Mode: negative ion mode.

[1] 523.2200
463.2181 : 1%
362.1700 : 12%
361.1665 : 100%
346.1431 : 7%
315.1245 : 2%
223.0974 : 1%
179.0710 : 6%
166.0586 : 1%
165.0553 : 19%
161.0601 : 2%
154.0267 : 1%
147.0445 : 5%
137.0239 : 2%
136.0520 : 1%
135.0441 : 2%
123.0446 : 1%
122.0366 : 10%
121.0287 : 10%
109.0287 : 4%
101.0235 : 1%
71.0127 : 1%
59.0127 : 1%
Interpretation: Likely formula C26H36O11 ([M-H]-, ion C26H35O11-). Class: Lignan glycosides. Estimated probability 1.00. CE 27.5.
Chance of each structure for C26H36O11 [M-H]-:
COc1cc(CC(CO)C(CO)Cc2ccc(OC3OC(CO)C(O)C(O)C3O)c(OC)c2)ccc1O 0.24
Secoisolariciresinol monoglucoside, COc1cc(CC(CO)C(COC2OC(CO)C(O)C(O)C2O)Cc2ccc(O)c(OC)c2)ccc1O 0.05
other 0.71
Peak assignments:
361.1665 = C20H25O6-
179.0710 = C10H11O3-
165.0553 = C9H9O3-
147.0445 = C9H7O2-
122.0366 = C7H6O2-•
121.0287 = C7H5O2-
109.0287 = C6H5O2-

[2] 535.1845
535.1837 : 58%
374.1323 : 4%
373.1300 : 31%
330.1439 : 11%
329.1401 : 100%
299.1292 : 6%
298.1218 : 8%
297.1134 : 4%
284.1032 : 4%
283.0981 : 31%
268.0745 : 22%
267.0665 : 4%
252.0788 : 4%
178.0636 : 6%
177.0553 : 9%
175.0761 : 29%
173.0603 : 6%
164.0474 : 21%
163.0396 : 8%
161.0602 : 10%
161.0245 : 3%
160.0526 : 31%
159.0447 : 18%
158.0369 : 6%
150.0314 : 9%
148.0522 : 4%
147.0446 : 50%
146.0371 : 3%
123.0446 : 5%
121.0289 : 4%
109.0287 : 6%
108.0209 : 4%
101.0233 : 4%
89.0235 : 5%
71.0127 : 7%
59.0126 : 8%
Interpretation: Likely formula C26H32O12 ([M-H]-, ion C26H31O12-). Class: Lignan glycosides. Estimated probability 0.96. CE 27.5.
Peak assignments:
535.1837 = C26H31O12- precursor
373.1300 = C20H21O7-
329.1401 = C19H21O5-
299.1292 = C18H19O4-
297.1134 = C18H17O4-
283.0981 = C17H15O4-
268.0745 = C16H12O4-•
177.0553 = C10H9O3-
175.0761 = C11H11O2-
173.0603 = C11H9O2-
164.0474 = C9H8O3-•
163.0396 = C9H7O3-
161.0602 = C10H9O2-
160.0526 = C10H8O2-•
159.0447 = C10H7O2-
147.0446 = C9H7O2-
123.0446 = C7H7O2-
121.0289 = C7H5O2-
109.0287 = C6H5O2-

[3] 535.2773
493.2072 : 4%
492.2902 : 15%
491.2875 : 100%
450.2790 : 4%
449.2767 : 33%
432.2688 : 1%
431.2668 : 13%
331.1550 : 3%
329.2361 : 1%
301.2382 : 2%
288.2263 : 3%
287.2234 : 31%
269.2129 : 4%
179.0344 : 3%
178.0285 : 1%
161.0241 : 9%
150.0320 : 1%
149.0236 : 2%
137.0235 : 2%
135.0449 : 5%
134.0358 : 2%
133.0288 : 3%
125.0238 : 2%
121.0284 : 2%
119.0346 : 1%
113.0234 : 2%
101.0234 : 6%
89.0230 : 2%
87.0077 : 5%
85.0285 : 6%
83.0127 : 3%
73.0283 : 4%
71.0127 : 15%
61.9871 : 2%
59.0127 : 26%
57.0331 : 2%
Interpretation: Likely formula C25H44O12 ([M-H]-, ion C25H43O12-). Class: Fatty Acyls. Estimated probability 0.97. CE 27.5.
Peak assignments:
491.2875 = C24H43O10- (CO2 lost)
449.2767 = C22H41O9- (C3H2O3 lost)
431.2668 = C22H39O8-
287.2234 = C16H31O4-
269.2129 = C16H29O3-
161.0241 = C9H5O3-
135.0449 = C8H7O2-

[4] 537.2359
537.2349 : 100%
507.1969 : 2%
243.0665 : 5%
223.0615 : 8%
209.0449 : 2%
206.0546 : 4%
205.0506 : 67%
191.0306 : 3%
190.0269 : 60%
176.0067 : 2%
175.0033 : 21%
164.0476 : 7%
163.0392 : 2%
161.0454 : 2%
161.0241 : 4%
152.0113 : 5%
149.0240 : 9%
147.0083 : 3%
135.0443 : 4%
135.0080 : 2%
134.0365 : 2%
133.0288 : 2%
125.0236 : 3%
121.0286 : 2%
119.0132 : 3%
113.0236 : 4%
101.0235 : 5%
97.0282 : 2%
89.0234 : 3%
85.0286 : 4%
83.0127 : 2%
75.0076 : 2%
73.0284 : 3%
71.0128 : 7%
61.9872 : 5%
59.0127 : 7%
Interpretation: Likely formula C27H38O11 ([M-H]-, ion C27H37O11-). Estimated probability 1.00. CE 27.5.
Peak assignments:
537.2349 = C27H37O11- precursor
243.0665 = C14H11O4-
223.0615 = C11H11O5-
205.0506 = C11H9O4-
190.0269 = C10H6O4-•
164.0476 = C9H8O3-•
161.0241 = C9H5O3-
149.0240 = C8H5O3-
113.0236 = C5H5O3-

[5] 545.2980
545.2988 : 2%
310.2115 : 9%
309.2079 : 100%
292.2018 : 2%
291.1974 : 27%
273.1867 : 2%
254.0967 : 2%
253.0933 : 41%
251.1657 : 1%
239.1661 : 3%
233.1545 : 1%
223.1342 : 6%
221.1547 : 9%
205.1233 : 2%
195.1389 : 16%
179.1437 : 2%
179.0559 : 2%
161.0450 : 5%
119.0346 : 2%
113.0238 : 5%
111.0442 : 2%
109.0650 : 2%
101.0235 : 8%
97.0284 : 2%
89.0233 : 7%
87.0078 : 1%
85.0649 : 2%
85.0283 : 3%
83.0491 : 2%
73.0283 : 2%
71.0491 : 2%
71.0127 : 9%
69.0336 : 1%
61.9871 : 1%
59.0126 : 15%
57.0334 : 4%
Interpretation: Composition C27H45O11-; not identified further. Estimated probability 0.96. CE 27.5.
Peak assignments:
545.2988 = C27H45O11- precursor
309.2079 = C18H29O4-
291.1974 = C18H27O3-
253.0933 = C9H17O8-
223.1342 = C13H19O3-
221.1547 = C14H21O2-
195.1389 = C12H19O2-
161.0450 = C6H9O5-
113.0238 = C5H5O3-

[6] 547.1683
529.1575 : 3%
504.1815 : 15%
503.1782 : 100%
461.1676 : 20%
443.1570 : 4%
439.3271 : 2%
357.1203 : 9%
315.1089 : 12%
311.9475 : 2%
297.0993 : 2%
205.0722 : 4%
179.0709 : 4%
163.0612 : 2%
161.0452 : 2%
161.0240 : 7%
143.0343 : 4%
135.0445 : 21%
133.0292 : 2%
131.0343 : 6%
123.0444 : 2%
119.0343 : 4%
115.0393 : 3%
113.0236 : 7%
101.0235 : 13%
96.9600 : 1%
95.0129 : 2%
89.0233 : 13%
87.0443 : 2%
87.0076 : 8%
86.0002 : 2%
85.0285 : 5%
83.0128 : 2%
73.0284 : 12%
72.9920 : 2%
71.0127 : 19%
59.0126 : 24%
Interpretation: Likely formula C23H32O15 ([M-H]-, ion C23H31O15-). Estimated probability 0.95. CE 27.5.
Peak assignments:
503.1782 = C22H31O13- (CO2 lost)
461.1676 = C20H29O12- (C3H2O3 lost)
357.1203 = C16H21O9-
315.1089 = C14H19O8-
161.0240 = C9H5O3-
143.0343 = C6H7O4-
135.0445 = C8H7O2-
131.0343 = C5H7O4-
113.0236 = C5H5O3-

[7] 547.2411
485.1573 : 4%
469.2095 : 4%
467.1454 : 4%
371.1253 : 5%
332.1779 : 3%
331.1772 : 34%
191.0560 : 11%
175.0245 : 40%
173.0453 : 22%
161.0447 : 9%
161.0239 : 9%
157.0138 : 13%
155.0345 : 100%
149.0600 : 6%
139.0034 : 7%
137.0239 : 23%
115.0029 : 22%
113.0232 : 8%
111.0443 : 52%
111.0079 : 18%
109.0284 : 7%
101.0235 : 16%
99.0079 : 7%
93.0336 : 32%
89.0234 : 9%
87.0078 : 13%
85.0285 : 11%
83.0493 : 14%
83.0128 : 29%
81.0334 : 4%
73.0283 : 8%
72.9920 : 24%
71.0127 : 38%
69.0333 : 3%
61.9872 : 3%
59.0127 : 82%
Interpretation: Unassigned. CE 27.5.

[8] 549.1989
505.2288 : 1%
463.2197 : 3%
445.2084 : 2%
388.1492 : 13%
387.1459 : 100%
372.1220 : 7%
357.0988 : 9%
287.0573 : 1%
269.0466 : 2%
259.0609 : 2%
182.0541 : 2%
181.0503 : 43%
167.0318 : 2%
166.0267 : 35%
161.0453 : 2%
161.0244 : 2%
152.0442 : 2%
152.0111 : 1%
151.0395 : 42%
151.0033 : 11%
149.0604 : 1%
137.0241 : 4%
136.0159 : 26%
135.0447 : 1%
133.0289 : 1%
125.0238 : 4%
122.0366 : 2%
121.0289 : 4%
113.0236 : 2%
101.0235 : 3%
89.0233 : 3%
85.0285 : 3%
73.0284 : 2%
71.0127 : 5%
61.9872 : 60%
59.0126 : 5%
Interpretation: Composition C27H33O12-; not identified further. Class: Lignan glycosides. Estimated probability 1.00. CE 27.5.
Peak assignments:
387.1459 = C21H23O7-
357.0988 = C19H17O7-
181.0503 = C9H9O4-
166.0267 = C8H6O4-•
151.0395 = C8H7O3-
136.0159 = C7H4O3-•

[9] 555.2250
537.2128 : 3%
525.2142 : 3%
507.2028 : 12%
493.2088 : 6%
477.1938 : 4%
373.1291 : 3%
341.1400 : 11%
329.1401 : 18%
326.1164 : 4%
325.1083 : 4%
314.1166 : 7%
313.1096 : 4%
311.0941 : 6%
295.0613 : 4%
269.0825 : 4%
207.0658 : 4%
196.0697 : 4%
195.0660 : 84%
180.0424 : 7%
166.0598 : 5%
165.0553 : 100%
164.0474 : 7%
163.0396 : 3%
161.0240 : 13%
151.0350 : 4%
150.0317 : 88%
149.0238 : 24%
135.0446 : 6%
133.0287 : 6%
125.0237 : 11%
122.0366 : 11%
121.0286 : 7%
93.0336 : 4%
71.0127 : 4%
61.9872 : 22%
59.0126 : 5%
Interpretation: Composition C30H35O10-; not identified further. Estimated probability 0.99. CE 27.5.
Peak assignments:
507.2028 = C29H31O8- (CH4O2 lost)
341.1400 = C20H21O5-
329.1401 = C19H21O5-
325.1083 = C19H17O5-
313.1096 = C18H17O5-
269.0825 = C16H13O4-
195.0660 = C10H11O4-
165.0553 = C9H9O3-
161.0240 = C9H5O3-
150.0317 = C8H6O3-•
149.0238 = C8H5O3-
135.0446 = C8H7O2-
133.0287 = C8H5O2-
125.0237 = C6H5O3-
122.0366 = C7H6O2-•

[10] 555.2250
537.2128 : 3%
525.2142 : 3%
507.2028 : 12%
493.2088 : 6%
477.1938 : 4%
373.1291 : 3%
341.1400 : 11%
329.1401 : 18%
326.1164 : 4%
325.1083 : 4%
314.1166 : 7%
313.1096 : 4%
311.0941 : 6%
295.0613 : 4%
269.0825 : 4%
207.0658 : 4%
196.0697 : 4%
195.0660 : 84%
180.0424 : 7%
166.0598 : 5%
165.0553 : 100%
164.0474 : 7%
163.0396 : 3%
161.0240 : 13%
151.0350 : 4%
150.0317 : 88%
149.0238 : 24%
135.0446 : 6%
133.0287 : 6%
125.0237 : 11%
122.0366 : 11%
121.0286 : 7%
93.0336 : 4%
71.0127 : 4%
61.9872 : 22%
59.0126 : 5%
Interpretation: Composition C30H35O10-; not identified further. Estimated probability 0.99. CE 27.5.
Peak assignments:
507.2028 = C29H31O8- (CH4O2 lost)
341.1400 = C20H21O5-
329.1401 = C19H21O5-
325.1083 = C19H17O5-
313.1096 = C18H17O5-
269.0825 = C16H13O4-
195.0660 = C10H11O4-
165.0553 = C9H9O3-
161.0240 = C9H5O3-
150.0317 = C8H6O3-•
149.0238 = C8H5O3-
135.0446 = C8H7O2-
133.0287 = C8H5O2-
125.0237 = C6H5O3-
122.0366 = C7H6O2-•

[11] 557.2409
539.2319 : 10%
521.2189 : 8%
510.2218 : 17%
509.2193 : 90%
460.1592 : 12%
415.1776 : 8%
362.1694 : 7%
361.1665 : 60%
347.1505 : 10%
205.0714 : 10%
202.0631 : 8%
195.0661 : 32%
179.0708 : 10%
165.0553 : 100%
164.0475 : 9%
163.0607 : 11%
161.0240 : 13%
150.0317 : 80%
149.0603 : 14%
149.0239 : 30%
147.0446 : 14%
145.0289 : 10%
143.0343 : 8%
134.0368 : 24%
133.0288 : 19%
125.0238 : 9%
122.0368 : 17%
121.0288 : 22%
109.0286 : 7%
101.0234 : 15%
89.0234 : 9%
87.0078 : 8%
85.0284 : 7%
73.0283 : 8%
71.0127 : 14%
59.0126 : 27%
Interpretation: Composition C30H37O10-; not identified further. Estimated probability 0.99. CE 27.5.
Peak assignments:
521.2189 = C30H33O8- (2 H2O lost)
509.2193 = C29H33O8- (CH4O2 lost)
415.1776 = C23H27O7-
361.1665 = C20H25O6-
347.1505 = C19H23O6-
205.0714 = C8H13O6-
195.0661 = C10H11O4-
179.0708 = C10H11O3-
165.0553 = C9H9O3-
163.0607 = C6H11O5-
161.0240 = C9H5O3-
150.0317 = C8H6O3-•
149.0603 = C9H9O2-
149.0239 = C8H5O3-
147.0446 = C9H7O2-
145.0289 = C9H5O2-
143.0343 = C6H7O4-
134.0368 = C8H6O2-•
133.0288 = C8H5O2-
125.0238 = C6H5O3-
122.0368 = C7H6O2-•
121.0288 = C7H5O2-

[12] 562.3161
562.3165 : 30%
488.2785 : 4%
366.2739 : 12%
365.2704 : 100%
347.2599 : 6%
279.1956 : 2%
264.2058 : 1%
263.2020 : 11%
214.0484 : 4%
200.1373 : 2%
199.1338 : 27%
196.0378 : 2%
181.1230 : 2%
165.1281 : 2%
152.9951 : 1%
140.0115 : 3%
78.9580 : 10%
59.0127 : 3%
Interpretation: Likely formula C27H50NO9P ([M-H]-, ion C27H49NO9P-). Class: Glycerophospholipids. Estimated probability 0.96. CE 27.5.
Peak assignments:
562.3165 = C27H49NO9P- precursor
488.2785 = C24H43NO7P- (C3H6O2 lost)
365.2704 = C22H37O4-
347.2599 = C22H35O3-
263.2020 = C17H27O2-
214.0484 = C5H13NO6P-
199.1338 = C11H19O3-

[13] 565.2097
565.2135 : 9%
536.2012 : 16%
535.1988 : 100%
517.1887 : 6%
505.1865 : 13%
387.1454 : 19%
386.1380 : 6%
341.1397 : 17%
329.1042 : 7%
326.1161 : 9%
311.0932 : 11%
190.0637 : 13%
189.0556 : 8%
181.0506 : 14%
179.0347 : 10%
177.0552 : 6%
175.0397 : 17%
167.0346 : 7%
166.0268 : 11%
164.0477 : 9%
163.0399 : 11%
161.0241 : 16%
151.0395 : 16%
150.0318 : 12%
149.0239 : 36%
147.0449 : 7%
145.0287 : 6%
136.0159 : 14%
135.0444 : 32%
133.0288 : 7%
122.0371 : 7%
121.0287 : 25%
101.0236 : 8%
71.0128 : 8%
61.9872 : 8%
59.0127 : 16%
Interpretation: Composition C31H33O10-; not identified further. Estimated probability 1.00. CE 27.5.
Peak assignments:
565.2135 = C31H33O10- precursor
535.1988 = C30H31O9- (CH2O lost)
517.1887 = C30H29O8- (CH4O2 lost)
505.1865 = C29H29O8- (C2H4O2 lost)
387.1454 = C21H23O7-
341.1397 = C20H21O5-
329.1042 = C18H17O6-
311.0932 = C18H15O5-
190.0637 = C11H10O3-•
189.0556 = C11H9O3-
181.0506 = C9H9O4-
179.0347 = C9H7O4-
177.0552 = C10H9O3-
175.0397 = C10H7O3-
167.0346 = C8H7O4-
166.0268 = C8H6O4-•
163.0399 = C9H7O3-
161.0241 = C9H5O3-
151.0395 = C8H7O3-
150.0318 = C8H6O3-•
149.0239 = C8H5O3-
147.0449 = C9H7O2-
145.0287 = C9H5O2-
136.0159 = C7H4O3-•
135.0444 = C8H7O2-
133.0288 = C8H5O2-
121.0287 = C7H5O2-
101.0236 = C4H5O3-

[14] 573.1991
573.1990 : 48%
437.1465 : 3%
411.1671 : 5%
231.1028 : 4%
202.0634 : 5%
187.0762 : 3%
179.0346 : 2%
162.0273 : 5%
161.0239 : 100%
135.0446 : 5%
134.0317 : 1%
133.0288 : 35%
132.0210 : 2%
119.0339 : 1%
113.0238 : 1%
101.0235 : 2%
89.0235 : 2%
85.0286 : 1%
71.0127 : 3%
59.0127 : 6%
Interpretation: Likely formula C29H34O12 ([M-H]-, ion C29H33O12-). Class: Cinnamic acids and derivatives. Estimated probability 0.97. CE 27.5.
Peak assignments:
573.1990 = C29H33O12- precursor
411.1671 = C20H27O9-
231.1028 = C14H15O3-
161.0239 = C9H5O3-
135.0446 = C8H7O2-
133.0288 = C8H5O2-

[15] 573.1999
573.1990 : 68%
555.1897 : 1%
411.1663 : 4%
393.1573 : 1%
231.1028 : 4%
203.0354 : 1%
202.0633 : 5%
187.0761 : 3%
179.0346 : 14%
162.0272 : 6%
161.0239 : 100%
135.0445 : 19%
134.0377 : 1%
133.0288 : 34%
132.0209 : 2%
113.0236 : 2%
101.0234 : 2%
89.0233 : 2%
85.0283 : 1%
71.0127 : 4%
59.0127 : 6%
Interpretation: Likely formula C29H34O12 ([M-H]-, ion C29H33O12-). Class: Cinnamic acids and derivatives. Estimated probability 0.97. CE 27.5.
Peak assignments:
573.1990 = C29H33O12- precursor
179.0346 = C9H7O4-
161.0239 = C9H5O3-
135.0445 = C8H7O2-
133.0288 = C8H5O2-

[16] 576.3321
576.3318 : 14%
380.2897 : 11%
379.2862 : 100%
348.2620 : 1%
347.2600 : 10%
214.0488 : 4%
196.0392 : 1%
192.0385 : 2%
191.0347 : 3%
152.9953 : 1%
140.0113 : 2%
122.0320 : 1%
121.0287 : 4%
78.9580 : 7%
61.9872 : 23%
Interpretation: Composition C28H51NO9P-; not identified further. Class: Glycerophospholipids. Estimated probability 0.92. CE 27.5.
Peak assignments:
576.3318 = C28H51NO9P- precursor
379.2862 = C23H39O4-
347.2600 = C22H35O3-

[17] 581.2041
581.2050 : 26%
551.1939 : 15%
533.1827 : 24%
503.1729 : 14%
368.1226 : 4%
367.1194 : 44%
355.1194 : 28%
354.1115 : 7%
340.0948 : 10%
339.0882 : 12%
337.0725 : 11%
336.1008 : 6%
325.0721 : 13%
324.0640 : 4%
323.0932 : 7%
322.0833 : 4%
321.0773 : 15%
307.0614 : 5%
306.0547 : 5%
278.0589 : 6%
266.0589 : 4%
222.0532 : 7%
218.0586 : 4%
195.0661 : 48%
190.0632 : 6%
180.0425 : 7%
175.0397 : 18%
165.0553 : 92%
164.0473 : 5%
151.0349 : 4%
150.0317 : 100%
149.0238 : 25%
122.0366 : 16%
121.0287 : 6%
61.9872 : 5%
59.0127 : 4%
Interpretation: Likely formula C31H34O11 ([M-H]-, ion C31H33O11-). Class: 2-arylbenzofuran flavonoids. Estimated probability 0.99. CE 27.5.
Chance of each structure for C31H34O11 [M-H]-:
buddlenol A, COc1cc(C(O)C(CO)Oc2c(OC)cc(C3Oc4c(OC)cc(C=CC=O)cc4C3CO)cc2OC)ccc1O 0.44
other 0.56
Peak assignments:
581.2050 = C31H33O11- precursor
551.1939 = C30H31O10- (CH2O lost)
533.1827 = C30H29O9- (CH4O2 lost)
503.1729 = C29H27O8- (C2H6O3 lost)
367.1194 = C21H19O6-
355.1194 = C20H19O6-
339.0882 = C19H15O6-
337.0725 = C19H13O6-
325.0721 = C18H13O6-
323.0932 = C19H15O5-
321.0773 = C19H13O5-
307.0614 = C18H11O5-
195.0661 = C10H11O4-
175.0397 = C10H7O3-
165.0553 = C9H9O3-
150.0317 = C8H6O3-•
149.0238 = C8H5O3-
122.0366 = C7H6O2-•
121.0287 = C7H5O2-

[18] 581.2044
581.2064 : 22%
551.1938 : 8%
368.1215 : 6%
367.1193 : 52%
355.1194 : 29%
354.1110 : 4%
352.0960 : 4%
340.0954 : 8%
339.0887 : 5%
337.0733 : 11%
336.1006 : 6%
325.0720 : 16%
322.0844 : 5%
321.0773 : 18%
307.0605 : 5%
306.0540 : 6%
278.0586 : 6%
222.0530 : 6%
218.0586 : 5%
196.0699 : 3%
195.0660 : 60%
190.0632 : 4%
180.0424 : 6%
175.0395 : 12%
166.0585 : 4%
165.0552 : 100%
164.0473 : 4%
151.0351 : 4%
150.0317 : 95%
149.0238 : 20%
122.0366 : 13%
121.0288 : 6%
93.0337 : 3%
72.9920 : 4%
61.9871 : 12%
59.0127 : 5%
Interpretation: Composition C31H33O11-; not identified further. Class: 2-arylbenzofuran flavonoids. Estimated probability 0.99. CE 27.5.
Peak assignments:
581.2064 = C31H33O11- precursor
551.1938 = C30H31O10- (CH2O lost)
367.1193 = C21H19O6-
355.1194 = C20H19O6-
339.0887 = C19H15O6-
337.0733 = C19H13O6-
325.0720 = C18H13O6-
321.0773 = C19H13O5-
307.0605 = C18H11O5-
195.0660 = C10H11O4-
175.0395 = C10H7O3-
165.0552 = C9H9O3-
150.0317 = C8H6O3-•
149.0238 = C8H5O3-
122.0366 = C7H6O2-•
121.0288 = C7H5O2-

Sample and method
Study organism: Michelia maudiae
Instrument: Q Exactive
Dataset: Reference metabolome of Michelia maudiae, several tissues, redundant spectra removed
